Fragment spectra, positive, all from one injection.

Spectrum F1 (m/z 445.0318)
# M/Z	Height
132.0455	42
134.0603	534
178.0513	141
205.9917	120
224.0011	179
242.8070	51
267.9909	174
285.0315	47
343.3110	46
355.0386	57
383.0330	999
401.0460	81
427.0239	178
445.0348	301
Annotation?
Not annotated. It comes off at 86 s.

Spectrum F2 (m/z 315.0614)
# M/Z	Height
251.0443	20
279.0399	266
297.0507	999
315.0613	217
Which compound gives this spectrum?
C15H11N2O6+; most likely C15H10N2O6 as [M+H]+. No structure assigned. Confidence 0.95. It comes off at 71 s.
Assigned peaks: m/z 297.0507 C15H9N2O5+ loss of H2O; m/z 315.0613 C15H11N2O6+ (precursor)

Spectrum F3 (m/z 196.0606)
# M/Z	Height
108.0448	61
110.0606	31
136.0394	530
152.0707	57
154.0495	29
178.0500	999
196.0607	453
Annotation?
C9H10NO4+; most likely C9H9NO4 as [M+H]+. No structure assigned. Confidence 0.97. It comes off at 101 s.
Assigned peaks: m/z 108.0448 C6H6NO+ loss of C3H4O3; m/z 136.0394 C7H6NO2+ loss of C2H4O2; m/z 152.0707 C8H10NO2+ loss of CO2; m/z 178.0500 C9H8NO3+ loss of H2O; m/z 196.0607 C9H10NO4+ (precursor)

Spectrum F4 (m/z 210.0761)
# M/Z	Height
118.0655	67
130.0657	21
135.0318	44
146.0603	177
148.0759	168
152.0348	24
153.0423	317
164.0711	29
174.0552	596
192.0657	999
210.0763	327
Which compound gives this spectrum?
C10H12NO4+; most likely C10H11NO4 as [M+H]+. No structure assigned. Confidence 0.94. It comes off at 49 s.
Assigned peaks: m/z 118.0655 C8H8N+ loss of C2H4O4; m/z 146.0603 C9H8NO+ loss of CH2O2 + H2O; m/z 148.0759 C9H10NO+ loss of CH2O3; m/z 153.0423 C7H7NO3+•; m/z 174.0552 C10H8NO2+ loss of 2 H2O; m/z 192.0657 C10H10NO3+ loss of H2O; m/z 210.0763 C10H12NO4+ (precursor)
Possible structures for C10H11NO4 [M+H]+ (probability): CC(=O)CNc1cc(C(=O)O)ccc1O, p=0.24; not listed, p=0.76

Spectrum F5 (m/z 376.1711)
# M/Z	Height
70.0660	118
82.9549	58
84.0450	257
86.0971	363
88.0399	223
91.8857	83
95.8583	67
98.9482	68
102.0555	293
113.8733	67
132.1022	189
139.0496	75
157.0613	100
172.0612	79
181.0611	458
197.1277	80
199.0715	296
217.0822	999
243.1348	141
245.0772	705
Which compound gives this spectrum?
C15H26N3O8+; most likely C15H25N3O8 as [M+H]+. No structure assigned. Likely class: Polypeptides. Confidence 0.97. It comes off at 51 s.
Assigned peaks: m/z 70.0660 C4H8N+; m/z 84.0450 C4H6NO+; m/z 86.0971 C5H12N+; m/z 88.0399 C3H6NO2+; m/z 102.0555 C4H8NO2+; m/z 132.1022 C6H14NO2+; m/z 139.0496 C6H7N2O2+; m/z 157.0613 C6H9N2O3+; m/z 172.0612 C7H10NO4+; m/z 181.0611 C8H9N2O3+; m/z 199.0715 C8H11N2O4+; m/z 217.0822 C8H13N2O5+; m/z 243.1348 C11H19N2O4+; m/z 245.0772 C9H13N2O6+
Possible structures for C15H25N3O8 [M+H]+ (probability): Asp-Glu-Leu, CC(C)CC(NC(=O)C(CCC(=O)O)NC(=O)C(N)CC(=O)O)C(=O)O, p=0.10; Asp-Glu-Ile, CCC(C)C(NC(=O)C(CCC(=O)O)NC(=O)C(N)CC(=O)O)C(=O)O, p=0.07; Glu-Asp-Ile, CCC(C)C(NC(=O)C(CC(=O)O)NC(=O)C(N)CCC(=O)O)C(=O)O, p=0.04; not listed, p=0.79

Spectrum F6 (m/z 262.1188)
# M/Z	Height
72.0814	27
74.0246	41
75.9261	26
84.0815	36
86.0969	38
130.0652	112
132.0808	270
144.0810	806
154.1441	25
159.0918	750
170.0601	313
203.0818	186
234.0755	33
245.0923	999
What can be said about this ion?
Putatively Trp-gly (C13H15N3O3, [M+H]+): c1[nH]c2ccccc2c1CC(N)C(=O)NCC(=O)O. It comes off at 55 s.
Assigned peaks: m/z 74.0246 C2H4NO2+; m/z 130.0652 C9H8N+ indolylmethyl (quinolinium); m/z 132.0808 C9H10N+ (piece *Cc1c[nH]c2ccccc12); m/z 144.0810 C10H10N+; m/z 159.0918 C10H11N2+ tryptophan immonium; m/z 170.0601 C11H8NO+ loss of C2H8N2O2; m/z 203.0818 C11H11N2O2+ loss of C2H5NO; m/z 245.0923 C13H13N2O3+ loss of NH3

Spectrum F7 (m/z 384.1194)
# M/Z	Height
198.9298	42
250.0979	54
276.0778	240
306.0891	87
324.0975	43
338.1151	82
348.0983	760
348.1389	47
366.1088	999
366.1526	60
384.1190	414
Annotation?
C19H18N3O6+; most likely C19H17N3O6 as [M+H]+. No structure assigned. Confidence 0.79. It comes off at 63 s.
Assigned peaks: m/z 250.0979 C15H12N3O+; m/z 276.0778 C16H10N3O2+; m/z 338.1151 C18H16N3O4+ loss of CH2O2; m/z 348.0983 C19H14N3O4+ loss of 2 H2O; m/z 366.1088 C19H16N3O5+ loss of H2O; m/z 384.1190 C19H18N3O6+ (precursor)

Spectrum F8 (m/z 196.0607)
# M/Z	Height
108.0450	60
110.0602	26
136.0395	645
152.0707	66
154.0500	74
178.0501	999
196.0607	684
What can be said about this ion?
C9H10NO4+; most likely C9H9NO4 as [M+H]+. No structure assigned. Confidence 0.97. It comes off at 80 s.
Assigned peaks: m/z 108.0450 C6H6NO+ loss of C3H4O3; m/z 136.0395 C7H6NO2+ loss of C2H4O2; m/z 152.0707 C8H10NO2+ loss of CO2; m/z 154.0500 C7H8NO3+ loss of C2H2O; m/z 178.0501 C9H8NO3+ loss of H2O; m/z 196.0607 C9H10NO4+ (precursor)

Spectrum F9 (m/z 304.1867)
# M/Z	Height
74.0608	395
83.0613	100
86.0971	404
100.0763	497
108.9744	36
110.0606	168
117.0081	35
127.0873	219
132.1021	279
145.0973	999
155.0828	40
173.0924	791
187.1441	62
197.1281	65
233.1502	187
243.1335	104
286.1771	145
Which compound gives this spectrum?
C13H26N3O5+; most likely C13H25N3O5 as [M+H]+. No structure assigned. Confidence 0.99. It comes off at 52 s.
Assigned peaks: m/z 74.0608 C3H8NO+; m/z 83.0613 C4H7N2+; m/z 86.0971 C5H12N+; m/z 100.0763 C5H10NO+; m/z 110.0606 C6H8NO+; m/z 127.0873 C6H11N2O+; m/z 132.1021 C6H14NO2+; m/z 145.0973 C6H13N2O2+; m/z 155.0828 C7H11N2O2+; m/z 173.0924 C7H13N2O3+; m/z 187.1441 C9H19N2O2+; m/z 197.1281 C10H17N2O2+; m/z 233.1502 C10H21N2O4+ loss of C3H5NO; m/z 243.1335 C11H19N2O4+ loss of C2H7NO; m/z 286.1771 C13H24N3O4+ loss of H2O
Possible structures for C13H25N3O5 [M+H]+ (probability): Ala-Thr-Leu, CC(C)CC(NC(=O)C(NC(=O)C(C)N)C(C)O)C(=O)O, p=0.11; Thr-Ala-Leu, CC(C)CC(NC(=O)C(C)NC(=O)C(N)C(C)O)C(=O)O, p=0.06; Ala-Thr-Ile, CCC(C)C(NC(=O)C(NC(=O)C(C)N)C(C)O)C(=O)O, p=0.04; not listed, p=0.79

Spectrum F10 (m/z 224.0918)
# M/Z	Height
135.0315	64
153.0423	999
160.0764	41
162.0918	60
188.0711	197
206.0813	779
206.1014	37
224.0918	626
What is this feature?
C11H14NO4+; most likely C11H13NO4 as [M+H]+. No structure assigned. Confidence 0.98. It comes off at 67 s.
Assigned peaks: m/z 153.0423 C7H7NO3+•; m/z 160.0764 C10H10NO+ loss of CH2O2 + H2O; m/z 162.0918 C10H12NO+ loss of CH2O3; m/z 188.0711 C11H10NO2+ loss of 2 H2O; m/z 206.0813 C11H12NO3+ loss of H2O; m/z 224.0918 C11H14NO4+ (precursor)

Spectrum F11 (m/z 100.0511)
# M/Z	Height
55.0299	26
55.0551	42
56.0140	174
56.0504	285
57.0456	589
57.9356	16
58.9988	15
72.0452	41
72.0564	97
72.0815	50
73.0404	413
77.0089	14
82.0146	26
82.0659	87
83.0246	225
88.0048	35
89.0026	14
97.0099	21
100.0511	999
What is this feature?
C3H6N3O+; most likely C3H5N3O as [M+H]+. No structure assigned. Confidence 0.92. It comes off at 58 s.
Assigned peaks: m/z 55.0299 C2H3N2+ loss of CH3NO; m/z 56.0140 C2H2NO+ loss of CH4N2; m/z 57.0456 C2H5N2+ loss of HNCO; m/z 73.0404 C2H5N2O+ loss of HCN; m/z 83.0246 C3H3N2O+ loss of NH3; m/z 100.0511 C3H6N3O+ (precursor)

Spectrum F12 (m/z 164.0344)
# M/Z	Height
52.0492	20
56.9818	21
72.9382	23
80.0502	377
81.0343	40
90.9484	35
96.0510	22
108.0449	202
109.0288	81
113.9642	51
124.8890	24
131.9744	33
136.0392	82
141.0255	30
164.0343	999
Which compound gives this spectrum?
Ion formula C8H6NO3+; adduct and structure open. Confidence 1.00. It comes off at 65 s.
Assigned peaks: m/z 80.0502 C5H6N+ loss of C3O3; m/z 81.0343 C5H5O+ loss of C3HNO2; m/z 108.0449 C6H6NO+ loss of C2O2; m/z 109.0288 C6H5O2+ loss of C2HNO; m/z 136.0392 C7H6NO2+ loss of CO; m/z 164.0343 C8H6NO3+ (precursor)
Possible structures for C8H5NO3 [M+H]+ (probability): 5-(1,3-oxazol-5-yl)furan-2-carbaldehyde, O=Cc1ccc(-c2cnco2)o1, p=0.08; 6-hydroxy-1,3-benzoxazole-2-carbaldehyde, O=Cc1nc2ccc(O)cc2o1, p=0.04; 2-(furan-2-yl)-1,3-oxazole-4-carbaldehyde, O=Cc1coc(-c2ccco2)n1, p=0.03; not listed, p=0.85

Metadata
Organism or sample type: Homo sapiens
Mass spectrometer: Q Exactive
Preparation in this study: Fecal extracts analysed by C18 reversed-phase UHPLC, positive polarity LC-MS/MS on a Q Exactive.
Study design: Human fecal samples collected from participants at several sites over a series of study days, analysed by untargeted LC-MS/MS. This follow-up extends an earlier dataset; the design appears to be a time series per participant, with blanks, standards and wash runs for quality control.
Sample metadata: material: feces; time: day 03; method: C18 RP-UHPLC, positive LC-MS/MS, Q Exactive
Title: SEED - Hyperbaric Follow-Up Nov 2020
